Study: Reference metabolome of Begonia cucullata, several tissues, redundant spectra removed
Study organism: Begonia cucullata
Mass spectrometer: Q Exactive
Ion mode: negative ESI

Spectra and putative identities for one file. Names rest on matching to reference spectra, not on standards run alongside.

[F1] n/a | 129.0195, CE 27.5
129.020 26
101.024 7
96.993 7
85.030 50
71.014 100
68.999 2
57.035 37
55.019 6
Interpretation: Composition C5H5O4-; not identified further.
Annotated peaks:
  55.019 C3H3O- (C2H2O3 lost)
  57.035 C3H5O- (C2O3 lost)
  71.014 C3H3O2- (C2H2O2 lost)
  85.030 C4H5O2- (CO2 lost)
  96.993 C4HO3- (CH4O lost)
  101.024 C4H5O3- (CO lost)
  129.020 precursor

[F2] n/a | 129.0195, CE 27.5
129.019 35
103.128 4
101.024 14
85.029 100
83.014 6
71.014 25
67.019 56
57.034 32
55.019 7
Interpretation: Composition C5H5O4-; not identified further.
Annotated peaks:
  55.019 C3H3O- (C2H2O3 lost)
  57.034 C3H5O- (C2O3 lost)
  67.019 C4H3O- (CH2O3 lost)
  71.014 C3H3O2- (C2H2O2 lost)
  83.014 C4H3O2- (CH2O2 lost)
  85.029 C4H5O2- (CO2 lost)
  101.024 C4H5O3- (CO lost)
  129.019 precursor

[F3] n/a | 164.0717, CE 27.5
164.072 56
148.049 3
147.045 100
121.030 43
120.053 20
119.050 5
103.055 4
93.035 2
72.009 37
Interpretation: Phenylalanine, C9H11NO2, [M-H]-, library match (level 2). SMILES NC(Cc1ccccc1)C(=O)O A positional isomer or stereoisomer could give the same spectrum. Compound class: Organic acids and derivatives / Carboxylic acids and derivatives.
Annotated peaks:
  72.009 C2H2NO2- (C7H8 lost)
  119.050 C8H7O- (CH3NO lost)
  121.030 C7H5O2- (C2H5N lost)
  147.045 C9H7O2- (NH3 lost)
  164.072 precursor

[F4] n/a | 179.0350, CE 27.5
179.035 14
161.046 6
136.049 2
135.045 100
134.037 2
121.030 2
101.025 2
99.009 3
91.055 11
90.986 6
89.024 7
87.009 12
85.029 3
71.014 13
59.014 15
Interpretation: Composition C9H7O4-; not identified further. Class: Cinnamic acids and derivatives.
Annotated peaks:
  59.014 C2H3O2- (C7H4O2 lost)
  71.014 C3H3O2- (C6H4O2 lost)
  87.009 C3H3O3- (C6H4O lost)
  91.055 C7H7- (C2O4 lost)
  135.045 C8H7O2- (CO2 lost)
  179.035 precursor

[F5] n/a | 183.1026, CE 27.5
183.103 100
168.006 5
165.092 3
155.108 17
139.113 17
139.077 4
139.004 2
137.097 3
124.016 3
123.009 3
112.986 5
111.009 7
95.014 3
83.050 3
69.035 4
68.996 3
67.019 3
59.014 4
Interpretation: Composition C10H15O3-; not identified further.
Annotated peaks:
  59.014 C2H3O2- (C8H12O lost)
  67.019 C4H3O- (C6H12O2 lost)
  69.035 C4H5O- (C6H10O2 lost)
  83.050 C5H7O- (C5H8O2 lost)
  95.014 C5H3O2- (C5H12O lost)
  111.009 C5H3O3- (C5H12 lost)
  137.097 C9H13O- (CH2O2 lost)
  139.077 C8H11O2- (C2H4O lost)
  139.113 C9H15O- (CO2 lost)
  155.108 C9H15O2- (CO lost)
  165.092 C10H13O2- (H2O lost)
  183.103 precursor

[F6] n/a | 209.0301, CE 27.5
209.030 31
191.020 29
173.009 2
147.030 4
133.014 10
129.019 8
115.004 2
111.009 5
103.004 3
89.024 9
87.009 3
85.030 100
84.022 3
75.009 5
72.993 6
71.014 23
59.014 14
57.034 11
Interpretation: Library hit: Mucic acid; C6H10O8; [M-H]-; O=C(O)C(O)C(O)C(O)C(O)C(=O)O. Compound class: Organic oxygen compounds > Organooxygen compounds.
Annotated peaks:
  57.034 C3H5O- (C3H4O7 lost)
  59.014 C2H3O2- acetate or sugar cross-ring ion
  71.014 C3H3O2- (C3H6O6 lost)
  72.993 C2HO3- (C4H8O5 lost)
  75.009 C2H3O3- (C4H6O5 lost)
  85.030 C4H5O2- (C2H4O6 lost)
  87.009 C3H3O3- (C3H6O5 lost)
  89.024 C3H5O3- (C3H4O5 lost)
  103.004 C3H3O4- (C3H6O4 lost)
  115.004 C4H3O4- (C2H6O4 lost)
  129.019 C5H5O4- (CH4O4 lost)
  133.014 C4H5O5- from *C(O)C(O)C(O)C(=O)O
  147.030 C5H7O5- (CH2O3 lost)
  191.020 C6H7O7- (H2O lost)
  209.030 precursor

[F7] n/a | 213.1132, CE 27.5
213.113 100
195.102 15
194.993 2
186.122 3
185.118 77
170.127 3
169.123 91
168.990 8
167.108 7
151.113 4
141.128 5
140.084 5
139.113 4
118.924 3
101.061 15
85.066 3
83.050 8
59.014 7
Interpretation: Composition C11H17O4-; not identified further.
Annotated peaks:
  59.014 C2H3O2- (C9H14O2 lost)
  83.050 C5H7O- (C6H10O3 lost)
  101.061 C5H9O2- (C6H8O2 lost)
  141.128 C9H17O- (C2O3 lost)
  151.113 C10H15O- (CH2O3 lost)
  167.108 C10H15O2- (CH2O2 lost)
  169.123 C10H17O2- (CO2 lost)
  185.118 C10H17O3- (CO lost)
  195.102 C11H15O3- (H2O lost)
  213.113 precursor

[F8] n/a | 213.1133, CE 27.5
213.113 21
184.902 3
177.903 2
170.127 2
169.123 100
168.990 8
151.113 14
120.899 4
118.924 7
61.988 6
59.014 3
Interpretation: Composition C11H17O4-; not identified further.
Annotated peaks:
  151.113 C10H15O- (CH2O3 lost)
  169.123 C10H17O2- (CO2 lost)
  213.113 precursor

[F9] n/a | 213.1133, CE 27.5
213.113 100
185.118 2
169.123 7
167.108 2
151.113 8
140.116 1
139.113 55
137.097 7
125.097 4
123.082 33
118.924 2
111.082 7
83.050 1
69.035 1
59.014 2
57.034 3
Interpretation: Composition C11H17O4-; not identified further.
Annotated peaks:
  57.034 C3H5O- (C8H12O3 lost)
  59.014 C2H3O2- (C9H14O2 lost)
  111.082 C7H11O- (C4H6O3 lost)
  123.082 C8H11O- (C3H6O3 lost)
  125.097 C8H13O- (C3H4O3 lost)
  137.097 C9H13O- (C2H4O3 lost)
  139.113 C9H15O- (C2H2O3 lost)
  151.113 C10H15O- (CH2O3 lost)
  167.108 C10H15O2- (CH2O2 lost)
  169.123 C10H17O2- (CO2 lost)
  213.113 precursor

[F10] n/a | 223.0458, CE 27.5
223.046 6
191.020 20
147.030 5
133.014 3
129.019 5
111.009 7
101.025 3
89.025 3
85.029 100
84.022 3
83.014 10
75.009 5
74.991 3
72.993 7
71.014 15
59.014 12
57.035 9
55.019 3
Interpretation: Likely formula C7H12O8 ([M-H]-, ion C7H11O8-).
Annotated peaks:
  57.035 C3H5O- (C4H6O7 lost)
  59.014 C2H3O2- (C5H8O6 lost)
  71.014 C3H3O2- (C4H8O6 lost)
  72.993 C2HO3- (C5H10O5 lost)
  75.009 C2H3O3- (C5H8O5 lost)
  83.014 C4H3O2- (C3H8O6 lost)
  85.029 C4H5O2- (C3H6O6 lost)
  111.009 C5H3O3- (C2H8O5 lost)
  129.019 C5H5O4- (C2H6O4 lost)
  147.030 C5H7O5- (C2H4O3 lost)
  191.020 C6H7O7- (CH4O lost)
  223.046 precursor

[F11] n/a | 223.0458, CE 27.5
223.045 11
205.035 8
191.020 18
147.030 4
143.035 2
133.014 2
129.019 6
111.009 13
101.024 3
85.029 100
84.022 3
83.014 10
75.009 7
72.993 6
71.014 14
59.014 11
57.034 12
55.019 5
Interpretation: Likely formula C7H12O8 ([M-H]-, ion C7H11O8-). Class: Organooxygen compounds.
Annotated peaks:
  55.019 C3H3O- (C4H8O7 lost)
  57.034 C3H5O- (C4H6O7 lost)
  59.014 C2H3O2- (C5H8O6 lost)
  71.014 C3H3O2- (C4H8O6 lost)
  72.993 C2HO3- (C5H10O5 lost)
  75.009 C2H3O3- (C5H8O5 lost)
  83.014 C4H3O2- (C3H8O6 lost)
  85.029 C4H5O2- (C3H6O6 lost)
  111.009 C5H3O3- (C2H8O5 lost)
  129.019 C5H5O4- (C2H6O4 lost)
  147.030 C5H7O5- (C2H4O3 lost)
  191.020 C6H7O7- (CH4O lost)
  205.035 C7H9O7- (H2O lost)
  223.045 precursor
Candidates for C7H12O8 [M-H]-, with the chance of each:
  2,3,5-trihydroxy-4-methoxyhexanedioic acid, COC(C(O)C(=O)O)C(O)C(O)C(=O)O: 40%
  2,3,5,6-tetrahydroxyheptanedioic acid, O=C(O)C(O)C(O)CC(O)C(O)C(=O)O: 5%
  2,3,4,5-tetrahydroxy-3-methylhexanedioic acid, CC(O)(C(O)C(=O)O)C(O)C(O)C(=O)O: 4%
  2,3,4,5-tetrahydroxy-2-methylhexanedioic acid, CC(O)(C(=O)O)C(O)C(O)C(O)C(=O)O: 3%
  none of these: 48%

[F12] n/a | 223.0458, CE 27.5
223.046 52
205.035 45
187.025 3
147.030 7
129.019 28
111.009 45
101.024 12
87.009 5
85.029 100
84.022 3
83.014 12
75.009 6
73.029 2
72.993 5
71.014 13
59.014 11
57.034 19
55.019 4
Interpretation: Likely formula C7H12O8 ([M-H]-, ion C7H11O8-). Class: Organooxygen compounds.
Annotated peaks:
  55.019 C3H3O- (C4H8O7 lost)
  57.034 C3H5O- (C4H6O7 lost)
  59.014 C2H3O2- (C5H8O6 lost)
  71.014 C3H3O2- (C4H8O6 lost)
  72.993 C2HO3- (C5H10O5 lost)
  75.009 C2H3O3- (C5H8O5 lost)
  83.014 C4H3O2- (C3H8O6 lost)
  85.029 C4H5O2- (C3H6O6 lost)
  87.009 C3H3O3- (C4H8O5 lost)
  101.024 C4H5O3- (C3H6O5 lost)
  111.009 C5H3O3- (C2H8O5 lost)
  129.019 C5H5O4- (C2H6O4 lost)
  147.030 C5H7O5- (C2H4O3 lost)
  205.035 C7H9O7- (H2O lost)
  223.046 precursor
Candidates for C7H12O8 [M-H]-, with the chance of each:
  2,3,5-trihydroxy-4-methoxyhexanedioic acid, COC(C(O)C(=O)O)C(O)C(O)C(=O)O: 40%
  2,3,5,6-tetrahydroxyheptanedioic acid, O=C(O)C(O)C(O)CC(O)C(O)C(=O)O: 5%
  2,3,4,5-tetrahydroxy-3-methylhexanedioic acid, CC(O)(C(O)C(=O)O)C(O)C(O)C(=O)O: 4%
  2,3,4,5-tetrahydroxy-2-methylhexanedioic acid, CC(O)(C(=O)O)C(O)C(O)C(O)C(=O)O: 3%
  none of these: 48%

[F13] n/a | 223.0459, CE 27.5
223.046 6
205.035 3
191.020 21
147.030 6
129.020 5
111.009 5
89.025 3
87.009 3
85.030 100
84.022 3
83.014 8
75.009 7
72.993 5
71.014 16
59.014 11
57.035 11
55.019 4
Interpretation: Likely formula C7H12O8 ([M-H]-, ion C7H11O8-).
Annotated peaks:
  57.035 C3H5O- (C4H6O7 lost)
  59.014 C2H3O2- (C5H8O6 lost)
  71.014 C3H3O2- (C4H8O6 lost)
  72.993 C2HO3- (C5H10O5 lost)
  75.009 C2H3O3- (C5H8O5 lost)
  83.014 C4H3O2- (C3H8O6 lost)
  85.030 C4H5O2- (C3H6O6 lost)
  111.009 C5H3O3- (C2H8O5 lost)
  129.020 C5H5O4- (C2H6O4 lost)
  147.030 C5H7O5- (C2H4O3 lost)
  191.020 C6H7O7- (CH4O lost)
  223.046 precursor

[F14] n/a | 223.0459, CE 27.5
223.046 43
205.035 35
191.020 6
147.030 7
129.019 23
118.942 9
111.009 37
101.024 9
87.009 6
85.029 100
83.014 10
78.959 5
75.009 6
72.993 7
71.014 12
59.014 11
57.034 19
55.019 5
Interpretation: Likely formula C7H12O8 ([M-H]-, ion C7H11O8-). Class: Organooxygen compounds.
Annotated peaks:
  55.019 C3H3O- (C4H8O7 lost)
  57.034 C3H5O- (C4H6O7 lost)
  59.014 C2H3O2- (C5H8O6 lost)
  71.014 C3H3O2- (C4H8O6 lost)
  72.993 C2HO3- (C5H10O5 lost)
  75.009 C2H3O3- (C5H8O5 lost)
  83.014 C4H3O2- (C3H8O6 lost)
  85.029 C4H5O2- (C3H6O6 lost)
  87.009 C3H3O3- (C4H8O5 lost)
  101.024 C4H5O3- (C3H6O5 lost)
  111.009 C5H3O3- (C2H8O5 lost)
  129.019 C5H5O4- (C2H6O4 lost)
  147.030 C5H7O5- (C2H4O3 lost)
  191.020 C6H7O7- (CH4O lost)
  205.035 C7H9O7- (H2O lost)
  223.046 precursor
Candidates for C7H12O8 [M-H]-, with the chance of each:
  2,3,5-trihydroxy-4-methoxyhexanedioic acid, COC(C(O)C(=O)O)C(O)C(O)C(=O)O: 40%
  2,3,5,6-tetrahydroxyheptanedioic acid, O=C(O)C(O)C(O)CC(O)C(O)C(=O)O: 5%
  2,3,4,5-tetrahydroxy-3-methylhexanedioic acid, CC(O)(C(O)C(=O)O)C(O)C(O)C(=O)O: 4%
  2,3,4,5-tetrahydroxy-2-methylhexanedioic acid, CC(O)(C(=O)O)C(O)C(O)C(O)C(=O)O: 3%
  none of these: 48%

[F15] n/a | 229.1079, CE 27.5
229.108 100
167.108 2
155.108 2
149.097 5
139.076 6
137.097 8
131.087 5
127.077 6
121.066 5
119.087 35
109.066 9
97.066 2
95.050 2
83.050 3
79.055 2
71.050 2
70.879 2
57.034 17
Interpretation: Likely formula C11H18O5 ([M-H]-, ion C11H17O5-).
Annotated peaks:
  57.034 C3H5O- (C8H12O4 lost)
  71.050 C4H7O- (C7H10O4 lost)
  79.055 C6H7- (C5H10O5 lost)
  83.050 C5H7O- (C6H10O4 lost)
  95.050 C6H7O- (C5H10O4 lost)
  97.066 C6H9O- (C5H8O4 lost)
  109.066 C7H9O- (C4H8O4 lost)
  119.087 C9H11- (C2H6O5 lost)
  121.066 C8H9O- (C3H8O4 lost)
  127.077 C7H11O2- (C4H6O3 lost)
  131.087 C10H11- (CH6O5 lost)
  137.097 C9H13O- (C2H4O4 lost)
  139.076 C8H11O2- (C3H6O3 lost)
  149.097 C10H13O- (CH4O4 lost)
  155.108 C9H15O2- (C2H2O3 lost)
  167.108 C10H15O2- (CH2O3 lost)
  229.108 precursor

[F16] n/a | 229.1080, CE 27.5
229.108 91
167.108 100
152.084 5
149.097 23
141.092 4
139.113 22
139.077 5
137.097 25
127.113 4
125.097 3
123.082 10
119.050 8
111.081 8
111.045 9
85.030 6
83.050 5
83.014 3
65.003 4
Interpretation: Likely formula C11H18O5 ([M-H]-, ion C11H17O5-).
Annotated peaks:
  65.003 C4HO- (C7H16O4 lost)
  83.050 C5H7O- (C6H10O4 lost)
  85.030 C4H5O2- (C7H12O3 lost)
  111.045 C6H7O2- (C5H10O3 lost)
  111.081 C7H11O- (C4H6O4 lost)
  119.050 C8H7O- (C3H10O4 lost)
  123.082 C8H11O- (C3H6O4 lost)
  137.097 C9H13O- (C2H4O4 lost)
  139.077 C8H11O2- (C3H6O3 lost)
  139.113 C9H15O- (C2H2O4 lost)
  141.092 C8H13O2- (C3H4O3 lost)
  149.097 C10H13O- (CH4O4 lost)
  167.108 C10H15O2- (CH2O3 lost)
  229.108 precursor

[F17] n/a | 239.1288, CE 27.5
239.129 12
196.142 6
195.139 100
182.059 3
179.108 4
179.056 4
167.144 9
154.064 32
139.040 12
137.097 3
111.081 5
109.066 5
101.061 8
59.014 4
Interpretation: Composition C13H19O4-; not identified further.
Annotated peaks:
  59.014 C2H3O2- (C11H16O2 lost)
  101.061 C5H9O2- (C8H10O2 lost)
  109.066 C7H9O- (C6H10O3 lost)
  111.081 C7H11O- (C6H8O3 lost)
  139.040 C7H7O3- (C6H12O lost)
  154.064 C8H10O3-•
  167.144 C11H19O- (C2O3 lost)
  195.139 C12H19O2- (CO2 lost)
  239.129 precursor

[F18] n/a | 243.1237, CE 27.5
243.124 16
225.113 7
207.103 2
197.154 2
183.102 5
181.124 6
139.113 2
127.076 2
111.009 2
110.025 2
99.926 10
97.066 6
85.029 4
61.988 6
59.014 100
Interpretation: Likely formula C12H20O5 ([M-H]-, ion C12H19O5-).
Annotated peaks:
  59.014 C2H3O2- (C10H16O3 lost)
  85.029 C4H5O2- (C8H14O3 lost)
  97.066 C6H9O- (C6H10O4 lost)
  181.124 C11H17O2- (CH2O3 lost)
  225.113 C12H17O4- (H2O lost)
  243.124 precursor

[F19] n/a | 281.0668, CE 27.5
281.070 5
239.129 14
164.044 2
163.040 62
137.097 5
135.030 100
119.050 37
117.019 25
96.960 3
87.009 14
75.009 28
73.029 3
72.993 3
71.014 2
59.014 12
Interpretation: Composition C13H13O7-; not identified further. Class: Cinnamic acids and derivatives.
Annotated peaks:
  59.014 C2H3O2-
  75.009 C2H3O3-
  87.009 C3H3O3- (C10H10O4 lost)
  117.019 C4H5O4- (C9H8O3 lost)
  119.050 C8H7O- (C5H6O6 lost)
  135.030 C4H7O5- (C9H6O2 lost)
  163.040 C9H7O3- (C4H6O4 lost)
  281.070 precursor

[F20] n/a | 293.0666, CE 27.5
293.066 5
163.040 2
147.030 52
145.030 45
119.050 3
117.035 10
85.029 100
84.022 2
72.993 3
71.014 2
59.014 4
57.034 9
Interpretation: Composition C14H13O7-; not identified further. Class: Cinnamic acids and derivatives.
Annotated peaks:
  57.034 C3H5O-
  85.029 C4H5O2-
  117.035 C8H5O- (C6H8O6 lost)
  145.030 C9H5O2- (C5H8O5 lost)
  147.030 C5H7O5- (C9H6O2 lost)
  293.066 precursor

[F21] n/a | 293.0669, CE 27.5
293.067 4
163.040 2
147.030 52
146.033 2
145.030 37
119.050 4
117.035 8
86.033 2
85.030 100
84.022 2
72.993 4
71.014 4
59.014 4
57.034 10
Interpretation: Composition C14H13O7-; not identified further. Class: Cinnamic acids and derivatives.
Annotated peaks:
  57.034 C3H5O-
  59.014 C2H3O2-
  71.014 C3H3O2-
  72.993 C2HO3-
  85.030 C4H5O2-
  117.035 C8H5O- (C6H8O6 lost)
  119.050 C8H7O- (C6H6O6 lost)
  145.030 C9H5O2- (C5H8O5 lost)
  147.030 C5H7O5- (C9H6O2 lost)
  293.067 precursor

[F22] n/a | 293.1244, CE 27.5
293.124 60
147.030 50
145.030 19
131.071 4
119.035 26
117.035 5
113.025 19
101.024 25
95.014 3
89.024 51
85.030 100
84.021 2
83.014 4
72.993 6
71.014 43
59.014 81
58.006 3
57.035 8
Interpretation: Likely formula C12H22O8 ([M-H]-, ion C12H21O8-).
Annotated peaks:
  57.035 C3H5O-
  59.014 C2H3O2-
  71.014 C3H3O2-
  72.993 C2HO3-
  85.030 C4H5O2-
  89.024 C3H5O3-
  101.024 C4H5O3- (C8H16O5 lost)
  113.025 C5H5O3- (C7H16O5 lost)
  117.035 C8H5O- (C4H16O7 lost)
  119.035 C4H7O4- (C8H14O4 lost)
  131.071 C6H11O3- (C6H10O5 lost)
  145.030 C9H5O2- (C3H16O6 lost)
  147.030 C5H7O5- (C7H14O3 lost)
  293.124 precursor

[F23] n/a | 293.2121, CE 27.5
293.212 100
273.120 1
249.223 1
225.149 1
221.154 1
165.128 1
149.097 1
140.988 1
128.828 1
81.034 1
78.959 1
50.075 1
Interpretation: Composition C18H29O3-; not identified further.
Annotated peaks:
  81.034 C5H5O-
  149.097 C10H13O- (C8H16O2 lost)
  165.128 C11H17O- (C7H12O2 lost)
  225.149 C13H21O3- (C5H8 lost)
  249.223 C17H29O- (CO2 lost)
  293.212 precursor

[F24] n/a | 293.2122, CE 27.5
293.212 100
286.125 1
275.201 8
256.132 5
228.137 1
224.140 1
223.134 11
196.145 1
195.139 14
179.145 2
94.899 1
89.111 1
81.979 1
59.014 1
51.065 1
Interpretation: Composition C18H29O3-; not identified further. Class: Fatty Acyls.
Annotated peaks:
  59.014 C2H3O2-
  179.145 C12H19O- (C6H10O2 lost)
  195.139 C12H19O2- (C6H10O lost)
  223.134 C13H19O3- (C5H10 lost)
  275.201 C18H27O2- (H2O lost)
  293.212 precursor

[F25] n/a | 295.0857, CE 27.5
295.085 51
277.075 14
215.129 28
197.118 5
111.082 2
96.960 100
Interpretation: Likely formula C11H20O7S ([M-H]-, ion C11H19O7S-).
Annotated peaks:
  96.960 HO4S- (C11H18O3 lost)
  197.118 C11H17O3- (H2O4S lost)
  215.129 C11H19O4- (SO3 lost)
  277.075 C11H17O6S- (H2O lost)
  295.085 precursor

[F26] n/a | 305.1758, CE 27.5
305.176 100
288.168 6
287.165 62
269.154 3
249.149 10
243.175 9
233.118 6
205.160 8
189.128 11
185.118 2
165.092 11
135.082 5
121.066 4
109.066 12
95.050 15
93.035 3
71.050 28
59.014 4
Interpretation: Likely formula C18H26O4 ([M-H]-, ion C18H25O4-).
Annotated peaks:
  59.014 C2H3O2-
  71.050 C4H7O-
  93.035 C6H5O-
  95.050 C6H7O-
  109.066 C7H9O- (C11H16O3 lost)
  121.066 C8H9O- (C10H16O3 lost)
  135.082 C9H11O- (C9H14O3 lost)
  165.092 C10H13O2- (C8H12O2 lost)
  185.118 C10H17O3- (C8H8O lost)
  189.128 C13H17O- (C5H8O3 lost)
  205.160 C14H21O- (C4H4O3 lost)
  233.118 C14H17O3- (C4H8O lost)
  249.149 C15H21O3- (C3H4O lost)
  269.154 C18H21O2- (2 H2O lost)
  287.165 C18H23O3- (H2O lost)
  305.176 precursor
Candidates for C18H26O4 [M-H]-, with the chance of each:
  CCC(O)C=CC1C(=O)C=CC1CC=CCCCCC(=O)O: 9%
  CCC(=O)C=CC1=C(CCCCCCCC(=O)O)C(=O)CC1 (in silico): 5%
  none of these: 86%

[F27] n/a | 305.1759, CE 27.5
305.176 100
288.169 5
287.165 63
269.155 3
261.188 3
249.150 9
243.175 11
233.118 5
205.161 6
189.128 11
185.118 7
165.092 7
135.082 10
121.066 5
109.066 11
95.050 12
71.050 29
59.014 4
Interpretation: Likely formula C18H26O4 ([M-H]-, ion C18H25O4-).
Annotated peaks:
  59.014 C2H3O2-
  71.050 C4H7O-
  95.050 C6H7O-
  109.066 C7H9O- (C11H16O3 lost)
  121.066 C8H9O- (C10H16O3 lost)
  135.082 C9H11O- (C9H14O3 lost)
  165.092 C10H13O2- (C8H12O2 lost)
  185.118 C10H17O3- (C8H8O lost)
  189.128 C13H17O- (C5H8O3 lost)
  205.161 C14H21O- (C4H4O3 lost)
  233.118 C14H17O3- (C4H8O lost)
  243.175 C17H23O- (CH2O3 lost)
  249.150 C15H21O3- (C3H4O lost)
  269.155 C18H21O2- (2 H2O lost)
  287.165 C18H23O3- (H2O lost)
  305.176 precursor
Candidates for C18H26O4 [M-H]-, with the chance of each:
  CCC(O)C=CC1C(=O)C=CC1CC=CCCCCC(=O)O: 9%
  CCC(=O)C=CC1=C(CCCCCCCC(=O)O)C(=O)CC1 (in silico): 5%
  none of these: 86%

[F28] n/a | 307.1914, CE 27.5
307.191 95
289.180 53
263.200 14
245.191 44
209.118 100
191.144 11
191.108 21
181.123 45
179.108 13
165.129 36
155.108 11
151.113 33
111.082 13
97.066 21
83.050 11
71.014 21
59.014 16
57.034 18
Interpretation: Composition C18H27O4-; not identified further.
Annotated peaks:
  57.034 C3H5O-
  59.014 C2H3O2-
  71.014 C3H3O2-
  83.050 C5H7O-
  97.066 C6H9O-
  111.082 C7H11O- (C11H16O3 lost)
  151.113 C10H15O- (C8H12O3 lost)
  155.108 C9H15O2- (C9H12O2 lost)
  165.129 C11H17O- (C7H10O3 lost)
  179.108 C11H15O2- (C7H12O2 lost)
  181.123 C11H17O2- (C7H10O2 lost)
  191.108 C12H15O2- (C6H12O2 lost)
  191.144 C13H19O- (C5H8O3 lost)
  209.118 C12H17O3- (C6H10O lost)
  307.191 precursor

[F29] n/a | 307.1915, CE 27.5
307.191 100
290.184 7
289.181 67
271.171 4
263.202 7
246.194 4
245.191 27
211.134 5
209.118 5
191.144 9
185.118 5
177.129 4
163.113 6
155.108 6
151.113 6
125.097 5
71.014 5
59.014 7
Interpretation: Composition C18H27O4-; not identified further.
Annotated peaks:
  59.014 C2H3O2-
  71.014 C3H3O2-
  125.097 C8H13O- (C10H14O3 lost)
  151.113 C10H15O- (C8H12O3 lost)
  155.108 C9H15O2- (C9H12O2 lost)
  163.113 C11H15O- (C7H12O3 lost)
  177.129 C12H17O- (C6H10O3 lost)
  185.118 C10H17O3- (C8H10O lost)
  191.144 C13H19O- (C5H8O3 lost)
  209.118 C12H17O3- (C6H10O lost)
  211.134 C12H19O3- (C6H8O lost)
  263.202 C17H27O2- (CO2 lost)
  271.171 C18H23O2- (2 H2O lost)
  289.181 C18H25O3- (H2O lost)
  307.191 precursor
